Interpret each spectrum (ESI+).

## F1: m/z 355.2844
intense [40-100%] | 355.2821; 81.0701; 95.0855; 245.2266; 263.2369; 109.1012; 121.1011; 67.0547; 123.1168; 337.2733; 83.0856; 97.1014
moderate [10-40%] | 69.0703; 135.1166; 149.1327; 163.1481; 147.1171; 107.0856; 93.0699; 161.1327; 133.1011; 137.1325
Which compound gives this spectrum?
C21H38O4, seen as [M+H]+: MG 18:2. The chain is known only by its carbons and double bonds. Eluted at 491 s.
Peak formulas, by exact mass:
- 81.0701 C6H9+
- 83.0856 C6H11+
- 93.0699 C7H9+
- 95.0855 C7H11+
- 97.1014 C7H13+
- 107.0856 C8H11+
- 109.1012 C8H13+
- 121.1011 C9H13+
- 123.1168 C9H15+
- 133.1011 C10H13+
- 135.1166 C10H15+
- 137.1325 C10H17+
- 147.1171 C11H15+
- 149.1327 C11H17+
- 161.1327 C12H17+
- 163.1481 C12H19+
- 245.2266 C18H29+
- 263.2369 C18H31O+ (C3H8O3 lost)
- 337.2733 C21H37O3+ (H2O lost)
- 355.2821 precursor

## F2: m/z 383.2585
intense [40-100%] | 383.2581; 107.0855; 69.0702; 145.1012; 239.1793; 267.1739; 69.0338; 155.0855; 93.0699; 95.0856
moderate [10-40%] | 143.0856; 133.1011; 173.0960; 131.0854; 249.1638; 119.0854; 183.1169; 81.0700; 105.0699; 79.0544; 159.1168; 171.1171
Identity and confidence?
Ion formula C25H35O3+; adduct and structure open. Eluted at 417 s.
Peak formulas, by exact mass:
- 69.0338 C4H5O+
- 69.0702 C5H9+
- 79.0544 C6H7+
- 81.0700 C6H9+
- 93.0699 C7H9+
- 95.0856 C7H11+
- 105.0699 C8H9+
- 107.0855 C8H11+
- 119.0854 C9H11+
- 131.0854 C10H11+
- 133.1011 C10H13+
- 143.0856 C11H11+
- 145.1012 C11H13+
- 155.0855 C12H11+
- 159.1168 C12H15+
- 171.1171 C13H15+
- 173.0960 C12H13O+
- 183.1169 C14H15+
- 239.1793 C18H23+
- 249.1638 C19H21+
- 267.1739 C19H23O+
- 383.2581 precursor

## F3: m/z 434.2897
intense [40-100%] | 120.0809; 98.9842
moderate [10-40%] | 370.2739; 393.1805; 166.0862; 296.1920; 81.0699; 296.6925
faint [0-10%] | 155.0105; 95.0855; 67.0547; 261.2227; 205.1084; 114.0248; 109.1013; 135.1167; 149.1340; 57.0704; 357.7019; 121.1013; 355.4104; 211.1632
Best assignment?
Ion formula C25H40NO5+; adduct and structure open. Eluted at 422 s.
Peak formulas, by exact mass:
- 57.0704 C4H9+
- 67.0547 C5H7+
- 81.0699 C6H9+
- 95.0855 C7H11+
- 109.1013 C8H13+
- 120.0809 C8H10N+
- 121.1013 C9H13+
- 135.1167 C10H15+
- 166.0862 C9H12NO2+
- 370.2739 C24H36NO2+ (CH2O2 + H2O lost)
Candidates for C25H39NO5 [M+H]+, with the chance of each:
- O=C(O)CCCCCCCCCCCCCCC(=O)NC(Cc1ccccc1)C(=O)O (in silico) (11%)
- CCCCCCCCCCOC(=O)CCCCC(=O)NC(Cc1ccccc1)C(=O)O (in silico) (4%)
- other (85%)

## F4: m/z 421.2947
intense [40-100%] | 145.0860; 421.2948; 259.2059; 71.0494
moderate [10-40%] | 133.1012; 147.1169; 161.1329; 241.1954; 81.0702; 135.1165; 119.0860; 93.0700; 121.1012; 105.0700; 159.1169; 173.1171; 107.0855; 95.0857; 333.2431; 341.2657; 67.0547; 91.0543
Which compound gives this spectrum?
Ion formula C25H41O5+; adduct and structure open. Eluted at 458 s.
Peak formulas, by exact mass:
- 67.0547 C5H7+
- 71.0494 C4H7O+
- 81.0702 C6H9+
- 91.0543 C7H7+
- 93.0700 C7H9+
- 95.0857 C7H11+
- 105.0700 C8H9+
- 107.0855 C8H11+
- 119.0860 C9H11+
- 121.1012 C9H13+
- 133.1012 C10H13+
- 135.1165 C10H15+
- 145.0860 C7H13O3+
- 147.1169 C11H15+
- 159.1169 C12H15+
- 161.1329 C12H17+
- 173.1171 C9H17O3+
- 241.1954 C18H25+
- 259.2059 C18H27O+
- 333.2431 C21H33O3+ (C4H8O2 lost)
- 421.2948 precursor

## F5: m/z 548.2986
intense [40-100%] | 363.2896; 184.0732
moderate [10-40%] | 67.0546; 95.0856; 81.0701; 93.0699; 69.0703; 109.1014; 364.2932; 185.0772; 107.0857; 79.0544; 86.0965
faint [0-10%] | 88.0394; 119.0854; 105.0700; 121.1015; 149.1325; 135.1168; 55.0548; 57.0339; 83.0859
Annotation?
[M+H]+ of LPS 20:3, C26H46NO9P. Eluted at 418 s.
Peak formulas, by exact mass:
- 67.0546 C5H7+
- 69.0703 C5H9+
- 79.0544 C6H7+
- 81.0701 C6H9+
- 86.0965 C5H12N+
- 88.0394 C3H6NO2+
- 93.0699 C7H9+
- 95.0856 C7H11+
- 105.0700 C8H9+
- 107.0857 C8H11+
- 109.1014 C8H13+
- 119.0854 C9H11+
- 121.1015 C9H13+
- 149.1325 C11H17+
- 184.0732 C5H15NO4P+
- 363.2896 C23H39O3+

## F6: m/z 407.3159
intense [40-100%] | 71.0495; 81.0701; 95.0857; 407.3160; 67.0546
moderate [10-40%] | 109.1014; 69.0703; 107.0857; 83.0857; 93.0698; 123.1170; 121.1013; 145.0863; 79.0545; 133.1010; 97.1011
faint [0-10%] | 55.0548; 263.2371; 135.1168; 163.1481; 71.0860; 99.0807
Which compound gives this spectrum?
Ion formula C25H43O4+; adduct and structure open. Eluted at 480 s.
Peak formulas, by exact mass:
- 55.0548 C4H7+
- 67.0546 C5H7+
- 69.0703 C5H9+
- 71.0495 C4H7O+
- 71.0860 C5H11+
- 79.0545 C6H7+
- 81.0701 C6H9+
- 83.0857 C6H11+
- 93.0698 C7H9+
- 95.0857 C7H11+
- 97.1011 C7H13+
- 99.0807 C6H11O+
- 107.0857 C8H11+
- 109.1014 C8H13+
- 121.1013 C9H13+
- 123.1170 C9H15+
- 133.1010 C10H13+
- 135.1168 C10H15+
- 145.0863 C7H13O3+
- 163.1481 C12H19+
- 263.2371 C18H31O+
- 407.3160 precursor

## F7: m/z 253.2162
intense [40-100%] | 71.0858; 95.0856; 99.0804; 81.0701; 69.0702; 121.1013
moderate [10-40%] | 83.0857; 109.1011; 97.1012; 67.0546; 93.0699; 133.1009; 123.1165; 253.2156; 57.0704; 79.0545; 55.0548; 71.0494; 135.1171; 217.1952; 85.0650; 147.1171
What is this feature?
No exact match. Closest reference: FA 18:1 ([M+H]+ 283.2632), shifted by -30.0470 (-C2H6). So [M+H]+ of C16H28O2. The link is tentative. Eluted at 436 s.
Peak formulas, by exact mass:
- 55.0548 C4H7+
- 57.0704 C4H9+
- 67.0546 C5H7+
- 69.0702 C5H9+
- 71.0494 C4H7O+
- 71.0858 C5H11+
- 79.0545 C6H7+
- 81.0701 C6H9+
- 83.0857 C6H11+
- 85.0650 C5H9O+
- 93.0699 C7H9+
- 95.0856 C7H11+
- 97.1012 C7H13+
- 99.0804 C6H11O+
- 109.1011 C8H13+
- 121.1013 C9H13+
- 123.1165 C9H15+
- 133.1009 C10H13+
- 135.1171 C10H15+
- 217.1952 C16H25+ (2 H2O lost)
- 253.2156 precursor

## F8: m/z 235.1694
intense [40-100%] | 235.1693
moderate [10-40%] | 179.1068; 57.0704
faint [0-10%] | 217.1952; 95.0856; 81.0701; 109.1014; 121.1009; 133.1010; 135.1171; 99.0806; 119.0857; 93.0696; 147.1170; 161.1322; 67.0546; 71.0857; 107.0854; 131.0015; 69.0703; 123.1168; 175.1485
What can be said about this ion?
C15H23O2+; most likely C15H22O2 as [M+H]+. No structure assigned. Eluted at 437 s.
Peak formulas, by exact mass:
- 57.0704 C4H9+
- 67.0546 C5H7+
- 69.0703 C5H9+
- 71.0857 C5H11+
- 81.0701 C6H9+
- 93.0696 C7H9+
- 95.0856 C7H11+
- 99.0806 C6H11O+
- 107.0854 C8H11+
- 109.1014 C8H13+
- 119.0857 C9H11+
- 121.1009 C9H13+
- 123.1168 C9H15+
- 133.1010 C10H13+
- 135.1171 C10H15+
- 147.1170 C11H15+ (C4H8O2 lost)
- 161.1322 C12H17+ (C3H6O2 lost)
- 175.1485 C13H19+ (C2H4O2 lost)
- 179.1068 C11H15O2+ (C4H8 lost)
- 235.1693 precursor
Candidates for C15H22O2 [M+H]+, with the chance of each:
- 3,5-Ditert-butyl-4-hydroxybenzaldehyde, CC(C)(C)c1cc(C=O)cc(C(C)(C)C)c1O (22%)
- 3,5-Di-tert-butylsalicylaldehyde, CC(C)(C)c1cc(C=O)c(O)c(C(C)(C)C)c1 (13%)
- 3,5-Di-tert-butylbenzoic acid, CC(C)(C)c1cc(C(=O)O)cc(C(C)(C)C)c1 (4%)
- other (61%)

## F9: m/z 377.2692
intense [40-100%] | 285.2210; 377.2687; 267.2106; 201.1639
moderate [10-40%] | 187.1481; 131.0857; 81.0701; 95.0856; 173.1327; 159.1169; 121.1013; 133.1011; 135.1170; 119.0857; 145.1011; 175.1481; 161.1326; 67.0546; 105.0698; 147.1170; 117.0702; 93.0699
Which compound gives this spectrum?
Ion formula C23H37O4+; adduct and structure open. Eluted at 467 s.
Peak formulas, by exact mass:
- 67.0546 C5H7+
- 81.0701 C6H9+
- 93.0699 C7H9+
- 95.0856 C7H11+
- 105.0698 C8H9+
- 117.0702 C9H9+
- 119.0857 C9H11+
- 121.1013 C9H13+
- 131.0857 C10H11+
- 133.1011 C10H13+
- 135.1170 C10H15+
- 145.1011 C11H13+
- 147.1170 C11H15+
- 159.1169 C12H15+
- 161.1326 C12H17+
- 173.1327 C13H17+
- 175.1481 C13H19+
- 187.1481 C14H19+
- 201.1639 C15H21+
- 267.2106 C20H27+
- 285.2210 C20H29O+ (C3H8O3 lost)
- 377.2687 precursor

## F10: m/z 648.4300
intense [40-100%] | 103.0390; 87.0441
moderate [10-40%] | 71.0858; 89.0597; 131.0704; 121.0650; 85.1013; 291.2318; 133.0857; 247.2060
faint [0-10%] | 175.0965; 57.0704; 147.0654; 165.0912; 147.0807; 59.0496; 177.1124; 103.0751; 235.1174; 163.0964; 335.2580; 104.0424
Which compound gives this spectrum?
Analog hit: Nonoxynol-9 | CCCCCCCCCc1ccc(OCCOCCOCCOCCOCCOCCOCCOCCOCCO)cc1 | [M+NH4]+ | delta +13.9793 | +O -H2. Ion C33H62NO11+, neutral C33H58O11. The scaffold is a hypothesis. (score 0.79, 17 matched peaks). Eluted at 459 s.
Peak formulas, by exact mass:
- 57.0704 C4H9+
- 71.0858 C5H11+
- 85.1013 C6H13+
- 87.0441 C4H7O2+
- 89.0597 C4H9O2+
- 103.0390 C4H7O3+
- 121.0650 C8H9O+
- 131.0704 C6H11O3+
- 133.0857 C6H13O3+
- 147.0654 C6H11O4+
- 147.0807 C10H11O+
- 165.0912 C10H13O2+
- 175.0965 C8H15O4+
- 177.1124 C8H17O4+
- 235.1174 C10H19O6+
- 247.2060 C17H27O+
- 291.2318 C19H31O2+
- 335.2580 C21H35O3+

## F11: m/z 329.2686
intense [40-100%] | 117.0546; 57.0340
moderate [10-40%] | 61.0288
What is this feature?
C19H37O4+; most likely C19H36O4 as [M+H]+. No structure assigned. Eluted at 448 s.
Peak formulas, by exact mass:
- 57.0340 C3H5O+
- 61.0288 C2H5O2+
- 117.0546 C5H9O3+

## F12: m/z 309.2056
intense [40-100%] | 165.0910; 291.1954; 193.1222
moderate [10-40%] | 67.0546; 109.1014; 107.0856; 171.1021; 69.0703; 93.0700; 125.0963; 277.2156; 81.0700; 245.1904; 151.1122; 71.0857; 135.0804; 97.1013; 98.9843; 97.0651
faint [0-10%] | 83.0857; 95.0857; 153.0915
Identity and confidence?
C18H29O4+; most likely C18H28O4 as [M+H]+. No structure assigned. Eluted at 428 s.
Peak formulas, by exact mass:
- 67.0546 C5H7+
- 69.0703 C5H9+
- 71.0857 C5H11+
- 81.0700 C6H9+
- 83.0857 C6H11+
- 93.0700 C7H9+
- 95.0857 C7H11+
- 97.0651 C6H9O+
- 97.1013 C7H13+
- 107.0856 C8H11+
- 109.1014 C8H13+
- 125.0963 C8H13O+
- 135.0804 C9H11O+
- 151.1122 C10H15O+
- 153.0915 C9H13O2+
- 165.0910 C10H13O2+
- 171.1021 C9H15O3+
- 193.1222 C12H17O2+
- 245.1904 C17H25O+ (CH2O2 + H2O lost)
- 291.1954 C18H27O3+ (H2O lost)

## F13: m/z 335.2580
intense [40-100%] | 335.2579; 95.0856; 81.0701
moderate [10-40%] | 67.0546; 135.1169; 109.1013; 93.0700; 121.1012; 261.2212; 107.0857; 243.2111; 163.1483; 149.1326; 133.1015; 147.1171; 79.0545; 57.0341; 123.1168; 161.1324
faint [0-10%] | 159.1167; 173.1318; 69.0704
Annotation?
Ion formula C21H35O3+; adduct and structure open. Eluted at 465 s.
Peak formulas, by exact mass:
- 57.0341 C3H5O+
- 67.0546 C5H7+
- 69.0704 C5H9+
- 79.0545 C6H7+
- 81.0701 C6H9+
- 93.0700 C7H9+
- 95.0856 C7H11+
- 107.0857 C8H11+
- 109.1013 C8H13+
- 121.1012 C9H13+
- 123.1168 C9H15+
- 133.1015 C10H13+
- 135.1169 C10H15+
- 147.1171 C11H15+
- 149.1326 C11H17+
- 159.1167 C12H15+
- 161.1324 C12H17+
- 163.1483 C12H19+
- 173.1318 C13H17+
- 243.2111 C18H27+ (C3H8O3 lost)
- 261.2212 C18H29O+ (C3H6O2 lost)
- 335.2579 precursor

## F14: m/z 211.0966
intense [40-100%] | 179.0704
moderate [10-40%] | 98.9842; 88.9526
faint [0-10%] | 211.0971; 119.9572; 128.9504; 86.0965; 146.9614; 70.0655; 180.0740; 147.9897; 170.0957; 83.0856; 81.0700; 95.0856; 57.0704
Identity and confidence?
C11H15O4+; most likely C11H14O4 as [M+H]+. No structure assigned. Eluted at 429 s.
Peak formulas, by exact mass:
- 179.0704 C10H11O3+ (CH4O lost)
- 211.0971 precursor

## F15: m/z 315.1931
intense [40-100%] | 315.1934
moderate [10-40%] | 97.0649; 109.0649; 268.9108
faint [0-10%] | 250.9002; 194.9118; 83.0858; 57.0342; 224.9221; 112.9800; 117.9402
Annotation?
Ion formula C18H28NaO3+; adduct and structure open. Another ion of the same compound would help confirm this. Eluted at 428 s.
Peak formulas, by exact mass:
- 57.0342 C3H5O+
- 83.0858 C6H11+
- 97.0649 C6H9O+
- 109.0649 C7H9O+
- 315.1934 precursor

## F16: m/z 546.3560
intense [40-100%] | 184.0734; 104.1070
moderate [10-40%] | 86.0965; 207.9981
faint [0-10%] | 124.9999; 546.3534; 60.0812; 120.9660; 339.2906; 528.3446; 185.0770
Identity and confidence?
Fragments are those of a lysophosphatidylcholine. Mass fits LPC 20:3, C28H52NO7P, as [M+H]+. Double-bond position and branching are not determined. Eluted at 422 s.
Peak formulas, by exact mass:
- 60.0812 C3H10N+
- 86.0965 C5H12N+
- 104.1070 C5H14NO+
- 124.9999 C2H6O4P+
- 184.0734 C5H15NO4P+
- 546.3534 precursor

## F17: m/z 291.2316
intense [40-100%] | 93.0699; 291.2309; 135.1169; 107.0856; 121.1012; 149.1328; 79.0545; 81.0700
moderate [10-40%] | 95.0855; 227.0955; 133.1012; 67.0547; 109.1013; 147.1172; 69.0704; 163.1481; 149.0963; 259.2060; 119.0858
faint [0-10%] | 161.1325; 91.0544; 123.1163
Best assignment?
Ion formula C19H31O2+; adduct and structure open. Eluted at 465 s.
Peak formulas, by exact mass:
- 67.0547 C5H7+
- 69.0704 C5H9+
- 79.0545 C6H7+
- 81.0700 C6H9+
- 91.0544 C7H7+
- 93.0699 C7H9+
- 95.0855 C7H11+
- 107.0856 C8H11+
- 109.1013 C8H13+
- 119.0858 C9H11+
- 121.1012 C9H13+
- 123.1163 C9H15+
- 133.1012 C10H13+
- 135.1169 C10H15+
- 147.1172 C11H15+
- 149.0963 C10H13O+
- 149.1328 C11H17+
- 161.1325 C12H17+
- 163.1481 C12H19+
- 259.2060 C18H27O+ (CH4O lost)
- 291.2309 precursor

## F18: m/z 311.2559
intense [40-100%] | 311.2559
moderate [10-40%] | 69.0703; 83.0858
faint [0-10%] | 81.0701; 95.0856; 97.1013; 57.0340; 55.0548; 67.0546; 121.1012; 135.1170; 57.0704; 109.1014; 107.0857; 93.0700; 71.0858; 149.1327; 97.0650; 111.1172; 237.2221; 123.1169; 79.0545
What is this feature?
C17H36NaO3+; most likely C17H36O3 as [M+Na]+. No structure assigned. Another ion of the same compound would help confirm this. Eluted at 472 s.
Peak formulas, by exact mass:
- 55.0548 C4H7+
- 57.0340 C3H5O+
- 57.0704 C4H9+
- 67.0546 C5H7+
- 69.0703 C5H9+
- 71.0858 C5H11+
- 79.0545 C6H7+
- 81.0701 C6H9+
- 83.0858 C6H11+
- 93.0700 C7H9+
- 95.0856 C7H11+
- 97.0650 C6H9O+
- 97.1013 C7H13+
- 107.0857 C8H11+
- 109.1014 C8H13+
- 111.1172 C8H15+
- 121.1012 C9H13+
- 123.1169 C9H15+
- 135.1170 C10H15+
- 149.1327 C11H17+
- 237.2221 C16H29O+ (CH7NaO2 lost)
- 311.2559 precursor

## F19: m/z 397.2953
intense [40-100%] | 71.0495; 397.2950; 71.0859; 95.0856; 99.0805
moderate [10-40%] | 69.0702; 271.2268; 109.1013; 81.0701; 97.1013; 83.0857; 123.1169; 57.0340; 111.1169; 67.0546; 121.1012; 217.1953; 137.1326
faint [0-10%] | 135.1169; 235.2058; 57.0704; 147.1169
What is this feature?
Ion formula C23H41O5+; adduct and structure open. Eluted at 477 s.
Peak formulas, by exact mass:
- 57.0340 C3H5O+
- 57.0704 C4H9+
- 67.0546 C5H7+
- 69.0702 C5H9+
- 71.0495 C4H7O+
- 71.0859 C5H11+
- 81.0701 C6H9+
- 83.0857 C6H11+
- 95.0856 C7H11+
- 97.1013 C7H13+
- 99.0805 C6H11O+
- 109.1013 C8H13+
- 111.1169 C8H15+
- 121.1012 C9H13+
- 123.1169 C9H15+
- 135.1169 C10H15+
- 137.1326 C10H17+
- 147.1169 C11H15+
- 217.1953 C16H25+
- 235.2058 C16H27O+
- 271.2268 C16H31O3+
- 397.2950 precursor

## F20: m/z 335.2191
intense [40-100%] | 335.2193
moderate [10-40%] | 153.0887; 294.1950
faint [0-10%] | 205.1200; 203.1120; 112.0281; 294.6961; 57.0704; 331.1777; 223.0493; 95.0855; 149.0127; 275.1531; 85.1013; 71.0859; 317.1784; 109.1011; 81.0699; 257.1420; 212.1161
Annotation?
C18H32NaO4+; most likely C18H32O4 as [M+Na]+. No structure assigned. Eluted at 424 s.
Peak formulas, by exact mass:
- 57.0704 C4H9+
- 71.0859 C5H11+
- 81.0699 C6H9+
- 85.1013 C6H13+
- 95.0855 C7H11+
- 109.1011 C8H13+
- 153.0887 C7H14NaO2+
- 205.1200 C11H18NaO2+
- 335.2193 precursor
Candidates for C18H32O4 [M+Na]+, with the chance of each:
- CCCCCCC(=O)OCC=CCOC(=O)CCCCCC (in silico) (7%)
- CCCCCCC(=O)OOC(=O)C1CC(C)CCC1C(C)C (4%)
- 11-heptanoyloxyundec-9-enoic acid, CCCCCCC(=O)OCC=CCCCCCCCC(=O)O (4%)
- CCCCCCC(=O)OOC(=O)C1(C(C)C)CCC(C)CC1 (3%)
- other (82%)

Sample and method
Organism or sample type: Escherichia coli
Instrument: Q Exactive
Preparation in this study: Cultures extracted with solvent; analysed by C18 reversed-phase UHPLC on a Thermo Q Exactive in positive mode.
Method: C18 RP-UHPLC positive, Q Exactive
Dataset: cheese cultures - Jan 2018
